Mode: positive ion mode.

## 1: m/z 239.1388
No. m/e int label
1 125.071 72 C6H9N2O+ (loss of C6H10O2)
2 134.096 127 C9H12N+ (loss of C3H7NO3)
3 139.087 1000 C7H11N2O+ (loss of C5H8O2)
4 150.091 76 C9H12NO+ (loss of C3H7NO2)
5 179.118 100 C10H15N2O+ (loss of C2H4O2)
6 193.133 141 C11H17N2O+ (loss of CH2O2)
7 207.113 84 C11H15N2O2+ (loss of CH4O)
8 209.165 73
9 221.129 277 C12H17N2O2+ (loss of H2O)
10 222.150 68
Call: Ion C12H19N2O3+, likely [M+H]+ of C12H18N2O3; structure open. Elutes at 149 s.

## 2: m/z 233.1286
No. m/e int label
1 113.071 176 C5H9N2O+ (loss of C8H8O)
2 114.055 11
3 120.081 38 C8H10N+ (loss of C5H7NO2)
4 172.112 13
5 187.087 11
6 188.106 16 C12H14NO+ (loss of CH3NO)
7 205.133 12
8 215.083 12
9 215.118 359 C13H15N2O+ (loss of H2O)
10 233.128 1000 precursor
Call: Ion C13H17N2O2+, likely [M+H]+ of C13H16N2O2; structure open. Elutes at 154 s.

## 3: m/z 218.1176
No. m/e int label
1 88.076 83 C4H10NO+ (loss of C9H6O)
2 103.054 68 C8H7+ (loss of C5H9NO2)
3 107.049 41 C7H7O+ (loss of C6H9NO)
4 131.049 1000 C9H7O+ (loss of C4H9NO)
5 147.044 44 C9H7O2+ (loss of C4H9N)
6 151.087 55
7 191.118 21
8 200.106 83 C13H14NO+ (loss of H2O)
9 201.103 22
10 218.117 931 precursor
Call: Ion formula C13H16NO2+; adduct and structure open. Elutes at 155 s.

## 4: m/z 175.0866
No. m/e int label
1 88.021 15
2 91.054 21 C7H7+ (loss of C3H4N2O)
3 97.040 205 C4H5N2O+ (loss of C6H6)
4 130.065 103 C9H8N+ (loss of CH3NO)
5 132.081 28 C9H10N+ (loss of HNCO)
6 147.092 33 C9H11N2+ (loss of CO)
7 148.076 17 C9H10NO+ (loss of HCN)
8 157.076 29 C10H9N2+ (loss of H2O)
9 158.060 218 C10H8NO+ (loss of NH3)
10 175.087 1000 precursor
Call: Ion formula C10H11N2O+; adduct and structure open. Elutes at 142 s.

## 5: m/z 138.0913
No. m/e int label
1 82.065 34 C5H8N+ (loss of C3H4O)
2 93.070 57 C7H9+ (loss of CH3NO)
3 95.086 72 C7H11+ (loss of HNCO)
4 96.044 108 C5H6NO+ (loss of C3H6)
5 96.081 113 C6H10N+ (loss of C2H2O)
6 110.060 88 C6H8NO+ (loss of C2H4)
7 110.096 111 C7H12N+ (loss of CO)
8 120.081 41 C8H10N+ (loss of H2O)
9 123.068 75 C7H9NO+•
10 138.091 1000 precursor
Call: Ion formula C8H12NO+; adduct and structure open. Elutes at 140 s.
Possible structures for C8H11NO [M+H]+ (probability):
1-prop-2-enyl-3,4-dihydropyridin-2-one, C=CCN1C=CCCC1=O 0.06
5-methylidene-1-prop-2-enylpyrrolidin-2-one, C=CCN1C(=C)CCC1=O 0.05
none of these 0.89

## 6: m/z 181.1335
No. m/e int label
1 83.049 188 C5H7O+ (loss of C5H10N2)
2 107.086 42 C8H11+ (loss of C2H6N2O)
3 121.101 83 C9H13+ (loss of CH4N2O)
4 122.096 62 C8H12N+ (loss of C2H5NO)
5 123.080 44 C8H11O+ (loss of C2H6N2)
6 125.071 50 C6H9N2O+ (loss of C4H8)
7 136.112 65 C9H14N+ (loss of CH3NO)
8 154.123 61 C9H16NO+ (loss of HCN)
9 164.107 129 C10H14NO+ (loss of NH3)
10 181.134 1000 precursor
Call: Ion C10H17N2O+, likely [M+H]+ of C10H16N2O; structure open. Elutes at 147 s.

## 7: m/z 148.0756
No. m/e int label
1 103.054 166 C8H7+ (loss of CH3NO)
2 105.070 57 C8H9+ (loss of HNCO)
3 131.049 1000 C9H7O+ (loss of NH3)
4 148.076 437 precursor
Call: Ion formula C9H10NO+; adduct and structure open. Elutes at 139 s.

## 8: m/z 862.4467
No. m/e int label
1 115.087 343 C5H11N2O+
2 120.081 793 C8H10N+
3 169.134 545 C9H17N2O+
4 197.128 661 C10H17N2O2+
5 217.134 883 C13H17N2O+
6 226.119 1000 C10H16N3O3+
7 245.128 689 C14H17N2O2+
8 355.161 370
9 372.188 947
10 862.446 423 precursor
Call: Ion C43H60N9O10+, likely [M+H]+ of C43H59N9O10; structure open. Elutes at 152 s.
Possible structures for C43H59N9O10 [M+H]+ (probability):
CC(C)C(N)C(=O)N1CCCC1C(=O)NC(Cc1ccccc1)C(=O)NC(Cc1ccccc1)C(=O)N1CCCC1C(=O)NC(CCC(N)=O)C(=O)NC(CCC(N)=O)C(=O)O (in silico) 0.21
none of these 0.79

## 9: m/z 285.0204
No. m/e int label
1 92.049 44 C6H6N+ (loss of C4H4ClN3O2S)
2 108.044 365 C6H6NO+ (loss of C4H4ClN3OS)
3 110.060 25 C6H8NO+ (loss of C4H2ClN3OS)
4 130.017 36 C4H5ClN3+ (loss of C6H5NO2S)
5 156.011 1000 C6H6NO2S+ (loss of C4H4ClN3)
6 285.021 169 precursor
Call: Level 2: Sulfachloropyridazine | C10H9ClN4O2S | [M+H]+ | Nc1ccc(S(=O)(=O)Nc2ccc(Cl)nn2)cc1. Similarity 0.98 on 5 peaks. Elutes at 142 s.

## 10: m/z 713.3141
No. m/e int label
1 81.070 97 C6H9+
2 84.081 239 C5H10N+
3 102.091 99 C5H12NO+
4 123.117 245 C9H15+
5 136.076 853 C8H10NO+
6 159.065 285 C7H11O4+
7 216.123 1000 C10H18NO4+
8 223.108 119 C11H15N2O3+
9 298.201 226 C16H28NO4+
10 499.301 89
Call: Ion C34H45N6O11+, likely [M+H]+ of C34H44N6O11; structure open. Elutes at 146 s.
Possible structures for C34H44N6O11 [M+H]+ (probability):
CC(C)CC(NC(=O)C1CCC(=O)N1)C(=O)NC(CO)C(=O)NC(Cc1ccc(O)cc1)C(=O)NCC(=O)NC(Cc1ccc(O)cc1)C(=O)O (in silico) 0.14
CCC(C)C(NC(=O)C1CCC(=O)N1)C(=O)NC(CO)C(=O)NC(Cc1ccc(O)cc1)C(=O)NCC(=O)NC(Cc1ccc(O)cc1)C(=O)O (in silico) 0.04
none of these 0.82

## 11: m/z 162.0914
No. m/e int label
1 103.054 109 C8H7+ (loss of C2H5NO)
2 105.070 51 C8H9+ (loss of C2H3NO)
3 120.081 24
4 131.049 1000 C9H7O+ (loss of CH5N)
5 162.091 608 precursor
Call: Ion formula C10H12NO+; adduct and structure open. Elutes at 154 s.

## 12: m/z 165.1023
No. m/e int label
1 94.029 56 C5H4NO+ (loss of C4H9N)
2 98.060 373 C5H8NO+ (loss of C4H5N)
3 105.070 34 C8H9+ (loss of CH4N2O)
4 120.081 108 C8H10N+ (loss of CH3NO)
5 122.060 40 C7H8NO+ (loss of C2H5N)
6 122.096 35 C8H12N+ (loss of HNCO)
7 137.107 47 C8H13N2+ (loss of CO)
8 147.117 70
9 148.076 149 C9H10NO+ (loss of NH3)
10 165.102 1000 precursor
Call: Ion formula C9H13N2O+; adduct and structure open. Elutes at 150 s.

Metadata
Sample origin: Homo sapiens
Acquired on: Q Exactive
Preparation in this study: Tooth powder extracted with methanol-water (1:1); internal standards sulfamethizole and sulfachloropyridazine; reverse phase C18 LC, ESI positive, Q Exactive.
Material: tooth powder
Extract: methanol-water (1:1)
Method: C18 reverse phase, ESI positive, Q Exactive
Clinical group: no disease reported
Data set: phase2 1000 teeth
Keywords: Teeth, Stains
